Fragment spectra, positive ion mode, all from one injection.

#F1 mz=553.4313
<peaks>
(87.044, 8) (C4H7O2+)
(89.060, 100) (C4H9O2+)
(117.090, 10)
(133.086, 85) (C6H13O3+)
(177.112, 54) (C8H17O4+)
(183.212, 8)
(221.139, 18) (C10H21O5+)
(227.240, 8)
(255.231, 58) (C16H31O2+)
(265.167, 11)
(271.261, 20)
(283.179, 8)
(315.290, 16) (C19H39O3+)
(371.228, 30) (C16H35O9+ (C13H26 lost))
(509.403, 8)
(537.398, 11)
(551.264, 12)
(553.433, 87) (C29H61O9+ precursor)
</peaks>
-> C29H61O9+; most likely C29H60O9 as [M+H]+. No structure assigned. Class: Organooxygen compounds. Eluted at 6.9 min.
Possible structures for C29H60O9 [M+H]+ (probability): 23% CCCCCCCCCCCCCOCCOCCOCCOCCOCCOCCOCCOCCO; 77% not listed

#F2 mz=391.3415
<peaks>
(85.100, 8)
(89.059, 78)
(99.115, 10)
(107.069, 11)
(111.116, 4) (C8H15+)
(113.136, 4)
(127.147, 5) (C9H19+)
(133.086, 53)
(134.094, 4)
(151.099, 4)
(177.112, 20)
(192.125, 3)
(195.123, 74) (C8H19O5+ (C14H28 lost))
(196.124, 9)
(197.227, 7) (C14H29+ (C8H18O5 lost))
(285.280, 4)
(391.342, 100) (C22H47O5+ precursor)
</peaks>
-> C22H47O5+; most likely C22H46O5 as [M+H]+. No structure assigned. Class: Organooxygen compounds. Eluted at 7.3 min.
Possible structures for C22H46O5 [M+H]+ (probability): 48% 2-[2-[2-(2-tetradecoxyethoxy)ethoxy]ethoxy]ethanol, CCCCCCCCCCCCCCOCCOCCOCCOCCO; 52% not listed

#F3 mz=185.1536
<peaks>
(81.072, 3)
(83.085, 39) (C6H11+ (C5H10O2 lost))
(85.100, 3)
(97.099, 10)
(111.081, 4) (C7H11O+ (C4H10O lost))
(115.077, 6)
(126.967, 3)
(139.148, 7) (C10H19+ (CH2O2 lost))
(143.935, 4)
(149.133, 6) (C11H17+ (2 H2O lost))
(154.961, 3)
(160.901, 3)
(163.123, 4)
(167.110, 3)
(167.142, 14) (C11H19O+ (H2O lost))
(174.094, 3)
(180.117, 3)
(185.153, 100) (C11H21O2+ precursor)
</peaks>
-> C11H21O2+; most likely C11H20O2 as [M+H]+. No structure assigned. Eluted at 5.0 min.
Possible structures for C11H20O2 [M+H]+ (probability): 33% CCCCCCC1(C)CCC(=O)O1; 7% 4-ethyl-2-methyl-2-octenoic acid, CCCCC(C=C(C)C(=O)O)CC; 5% 2,4-dimethylnon-2-enoic acid, CCCCCC(C)C=C(C)C(=O)O; 55% not listed

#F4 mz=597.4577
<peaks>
(85.102, 15) (C6H13+)
(87.044, 13) (C4H7O2+)
(89.059, 96) (C4H9O2+)
(99.118, 8)
(117.090, 9)
(133.086, 92) (C6H13O3+)
(177.111, 45)
(221.137, 15)
(227.238, 11)
(255.232, 100) (C16H31O2+)
(256.235, 16)
(265.163, 9)
(271.262, 25)
(315.290, 16) (C19H39O3+)
(415.254, 21) (C18H39O10+ (C13H26 lost))
(509.405, 8) (C27H57O8+ (C4H8O2 lost))
(581.424, 20)
(597.456, 86) (C31H65O10+ precursor)
</peaks>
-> C31H65O10+; most likely C31H64O10 as [M+H]+. No structure assigned. Class: Organooxygen compounds. Eluted at 6.9 min.
Possible structures for C31H64O10 [M+H]+ (probability): 32% CCCCCCCCCCCCCOCCOCCOCCOCCOCCOCCOCCOCCOCCO; 5% CC(C)CCCCCCCCCCOCCOCCOCCOCCOCCOCCOCCOCCOCCO; 4% CCCCCCCCCCC(C)COCCOCCOCCOCCOCCOCCOCCOCCOCCO; 59% not listed

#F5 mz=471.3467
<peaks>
(119.086, 20) (C9H11+)
(121.102, 17) (C9H13+)
(167.105, 18)
(187.148, 36) (C14H19+)
(189.164, 37) (C14H21+)
(201.163, 30) (C15H21+)
(235.169, 26) (C15H23O2+)
(237.185, 31) (C15H25O2+)
(247.169, 34) (C16H23O2+)
(353.157, 14)
(407.329, 34)
(408.329, 15)
(425.341, 100) (C29H45O2+ (CH2O2 lost))
(426.349, 26) (C29H46O2+•)
(427.358, 13) (C29H47O2+ (CO2 lost))
(435.327, 14)
(453.336, 45) (C30H45O3+ (H2O lost))
(471.347, 54) (C30H47O4+ precursor)
</peaks>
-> Composition C30H47O4+; not identified further. Eluted at 5.8 min.
Possible structures for C30H46O4 [M+H]+ (probability): 9% Gypsogenin, CC1(C)CCC2(C(=O)O)CCC3(C)C(=CCC4C5(C)CCC(O)C(C)(C=O)C5CCC43C)C2C1; 4% C=C(C)C1CCC2(C)C(CC=C3C4C(C)C(C)CCC4(C(=O)O)CCC32C)C1(C)CCC(=O)O; 3% Koetjapic acid, C=C(C)C1CCC2(C)C(CC=C3C4CC(C)(C(=O)O)CCC4(C)CCC32C)C1(C)CCC(=O)O; 84% not listed

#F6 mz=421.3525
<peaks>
(83.087, 6)
(85.101, 21) (C6H13+)
(89.059, 84)
(99.116, 7) (C7H15+)
(133.085, 53)
(134.094, 6)
(151.100, 11)
(177.113, 13)
(183.211, 14) (C13H27+)
(227.236, 10) (C15H31O+ (C8H18O5 lost))
(239.098, 6)
(239.150, 71) (C10H23O6+ (C13H26 lost))
(255.235, 16)
(271.268, 14)
(372.765, 4)
(377.319, 9)
(405.320, 7) (C22H45O6+ (CH4 lost))
(421.353, 100) (C23H49O6+ precursor)
</peaks>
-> C23H49O6+; most likely C23H48O6 as [M+H]+. No structure assigned. Class: Organooxygen compounds. Eluted at 6.9 min.
Possible structures for C23H48O6 [M+H]+ (probability): 46% 2-[2-[2-[2-(2-tridecoxyethoxy)ethoxy]ethoxy]ethoxy]ethanol, CCCCCCCCCCCCCOCCOCCOCCOCCOCCO; 4% CC(C)CC(C)CC(C)CC(C)COCCOCCOCCOCCOCCO; 3% CC(C)CC(C)CCCC(C)CCOCCOCCOCCOCCOCCO; 47% not listed

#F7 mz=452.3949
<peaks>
(81.071, 4) (C6H9+)
(85.101, 8) (C6H13+)
(89.060, 29)
(98.983, 6)
(133.088, 14)
(177.110, 8)
(239.148, 22)
(285.275, 7)
(435.368, 100) (C24H51O6+ (NH3 lost))
(436.370, 17)
(452.392, 10) (C24H54NO6+ precursor)
</peaks>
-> Composition C24H54NO6+; not identified further. Another ion of the same compound would help confirm this. Eluted at 7.3 min.

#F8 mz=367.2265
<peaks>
(121.065, 28) (C8H9O+)
(121.099, 9)
(131.088, 10)
(133.067, 9)
(135.081, 16) (C9H11O+)
(136.085, 9)
(147.081, 45) (C10H11O+)
(157.101, 8) (C12H13+)
(161.096, 11) (C11H13O+)
(161.130, 13)
(171.080, 13) (C12H11O+ (C12H20O2 lost))
(173.095, 41) (C12H13O+ (C12H18O2 lost))
(187.147, 23)
(215.141, 9)
(225.127, 17) (C16H17O+ (C8H14O2 lost))
(321.221, 21) (C23H29O+ (CH2O2 lost))
(349.216, 15) (C24H29O2+ (H2O lost))
(367.227, 100) (C24H31O3+ precursor)
</peaks>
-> Composition C24H31O3+; not identified further. Eluted at 4.6 min.

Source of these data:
Organism: Homo sapiens
Acquired on: maXis impact HD
Method: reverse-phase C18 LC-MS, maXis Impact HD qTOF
Material: stool (fecal swab)
Extract: 90% ethanol-water
Project: American Gut Phase 1 - Metabolomics
MassIVE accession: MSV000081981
